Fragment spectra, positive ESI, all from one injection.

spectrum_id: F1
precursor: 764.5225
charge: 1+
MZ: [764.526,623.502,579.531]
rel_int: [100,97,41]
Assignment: Fragments are those of a phosphatidylethanolamine. Mass fits PE 38:6, C43H74NO8P, as [M+H]+. Retention time: 377 s.

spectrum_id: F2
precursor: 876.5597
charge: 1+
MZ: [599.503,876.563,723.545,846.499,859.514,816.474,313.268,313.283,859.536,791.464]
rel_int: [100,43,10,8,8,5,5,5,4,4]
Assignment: Fragments: 859.536 C45H80O13P+, 599.503 C39H67O4+. Level 3: PI 36:4 | C45H79O13P | [M+NH4]+. Retention time: 314 s.

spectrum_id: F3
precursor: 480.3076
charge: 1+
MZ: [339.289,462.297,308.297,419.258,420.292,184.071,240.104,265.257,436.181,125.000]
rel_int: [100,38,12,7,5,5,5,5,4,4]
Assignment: The ion is C23H47NO7P+. Likely class: Glycerophospholipids. Retention time: 109 s.

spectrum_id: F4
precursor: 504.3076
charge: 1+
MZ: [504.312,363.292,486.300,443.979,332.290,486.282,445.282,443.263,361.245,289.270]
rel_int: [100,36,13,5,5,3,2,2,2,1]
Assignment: lysophosphatidylethanolamine; LPE 20:3; C25H46NO7P; [M+H]+. Retention time: 93 s.

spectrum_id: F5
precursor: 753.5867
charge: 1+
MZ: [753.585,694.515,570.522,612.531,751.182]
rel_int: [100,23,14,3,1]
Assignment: [M+Na]+ of SM 36:1;O2, C41H83N2O6P. Retention time: 397 s.

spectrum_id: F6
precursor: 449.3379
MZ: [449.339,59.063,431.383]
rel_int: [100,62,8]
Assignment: Unassigned. Retention time: 237 s.

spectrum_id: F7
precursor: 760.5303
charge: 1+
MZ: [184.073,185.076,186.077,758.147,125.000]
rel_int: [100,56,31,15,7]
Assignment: Lipid: PC O-36:8 (C44H74NO7P, [M+H]+). Retention time: 375 s.

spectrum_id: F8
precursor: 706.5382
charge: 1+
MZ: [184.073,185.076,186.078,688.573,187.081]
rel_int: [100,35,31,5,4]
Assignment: Level 3: PC 30:0 | C38H76NO8P | [M+H]+. Retention time: 351 s.

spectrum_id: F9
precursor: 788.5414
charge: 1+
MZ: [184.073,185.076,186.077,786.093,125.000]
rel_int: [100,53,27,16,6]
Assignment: [M+H]+ of PS 36:2, C42H78NO10P. Retention time: 413 s.

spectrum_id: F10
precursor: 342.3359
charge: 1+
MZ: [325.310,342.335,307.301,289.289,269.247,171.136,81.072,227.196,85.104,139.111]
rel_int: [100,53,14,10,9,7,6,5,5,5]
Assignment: The ion is C21H44NO2+. Retention time: 245 s.
Candidates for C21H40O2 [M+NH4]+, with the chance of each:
- 10-[(1R,2S)-2-octylcyclopropyl]decanoic acid, CCCCCCCCC1CC1CCCCCCCCCC(=O)O 0.10
- something else 0.90

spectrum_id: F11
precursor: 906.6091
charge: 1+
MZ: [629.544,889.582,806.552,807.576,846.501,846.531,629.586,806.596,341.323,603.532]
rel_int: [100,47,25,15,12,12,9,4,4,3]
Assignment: The ion is C47H89NO13P+. Likely class: Glycerophospholipids. Retention time: 366 s.

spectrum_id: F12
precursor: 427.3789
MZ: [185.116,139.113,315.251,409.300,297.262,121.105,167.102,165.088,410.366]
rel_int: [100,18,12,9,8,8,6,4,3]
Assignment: Unassigned. Retention time: 333 s.

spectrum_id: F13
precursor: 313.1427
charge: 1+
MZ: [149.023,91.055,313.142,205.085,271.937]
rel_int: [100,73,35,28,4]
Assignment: Fragment formulas: 205.085 C12H13O3+, 149.023 C8H5O3+, 91.055 C7H7+. The ion is C19H21O4+. Likely class: Benzene and substituted derivatives. Retention time: 119 s.

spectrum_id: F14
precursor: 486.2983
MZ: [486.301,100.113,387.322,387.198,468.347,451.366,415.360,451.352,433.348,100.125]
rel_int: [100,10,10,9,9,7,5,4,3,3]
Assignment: No confident match or formula. Retention time: 48 s.

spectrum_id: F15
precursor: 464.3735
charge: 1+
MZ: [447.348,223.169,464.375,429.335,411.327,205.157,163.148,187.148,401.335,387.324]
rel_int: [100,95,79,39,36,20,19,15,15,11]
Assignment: Best ion formula, uncertain: C28H50NO4+. Retention time: 90 s.

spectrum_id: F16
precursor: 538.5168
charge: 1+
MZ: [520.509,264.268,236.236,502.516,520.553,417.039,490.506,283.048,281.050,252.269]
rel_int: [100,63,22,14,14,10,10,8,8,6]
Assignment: ceramide; Cer 34:1;O2; C34H67NO3; [M+H]+. Retention time: 412 s.

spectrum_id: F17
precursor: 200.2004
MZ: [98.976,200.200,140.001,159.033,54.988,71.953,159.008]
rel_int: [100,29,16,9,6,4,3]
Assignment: Unassigned. Retention time: 64 s.

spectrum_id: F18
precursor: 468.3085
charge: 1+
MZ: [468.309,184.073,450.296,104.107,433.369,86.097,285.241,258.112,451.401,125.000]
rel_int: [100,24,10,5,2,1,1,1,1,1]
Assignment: Fragment formulas: 450.296 C22H45NO6P+, 184.073 C5H15NO4P+, 104.107 C5H14NO+, 86.097 C5H12N+. [M+H]+ of LPC 14:0, C22H46NO7P (rule-based lipid annotation). Retention time: 66 s.

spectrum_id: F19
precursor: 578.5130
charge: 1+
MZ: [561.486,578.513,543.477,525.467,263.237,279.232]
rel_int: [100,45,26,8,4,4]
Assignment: Fragment formulas: 561.486 C36H65O4+, 543.477 C36H63O3+. C36H68NO4+; most likely C36H64O4 as [M+NH4]+. No structure assigned. Likely class: Fatty Acyls. Retention time: 267 s.
Candidates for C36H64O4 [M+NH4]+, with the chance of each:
- CCCCCCC1C=CC(CCCCCCCC(=O)O)C(C=CCCCCCCCC(=O)O)C1CCCCCC 0.30
- CCCCCC=CCC1C(CCCCCC)C=CC(CCCCCCCC(=O)O)C1CCCCCCCC(=O)O 0.13
- CCCCCC1C=CC(CCCCCCCCC(=O)O)C(C=CCCCCCCCCC(=O)O)C1CCCCC 0.09
- something else 0.48

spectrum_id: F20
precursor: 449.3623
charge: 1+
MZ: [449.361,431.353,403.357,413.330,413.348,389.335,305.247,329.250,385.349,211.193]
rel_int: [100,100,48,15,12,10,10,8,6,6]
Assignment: Assigned ions: 431.353 C28H47O3+, 403.357 C27H47O2+. The ion is C28H49O4+. Retention time: 116 s.

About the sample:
Organism: Homo sapiens
Study design: Obese subfertile women underwent a very low energy diet with liquid meal replacement or standard dietary counseling and education. Plasma was profiled before and after the intervention to assess metabolic effects of weight reduction.
Material: plasma
Dataset: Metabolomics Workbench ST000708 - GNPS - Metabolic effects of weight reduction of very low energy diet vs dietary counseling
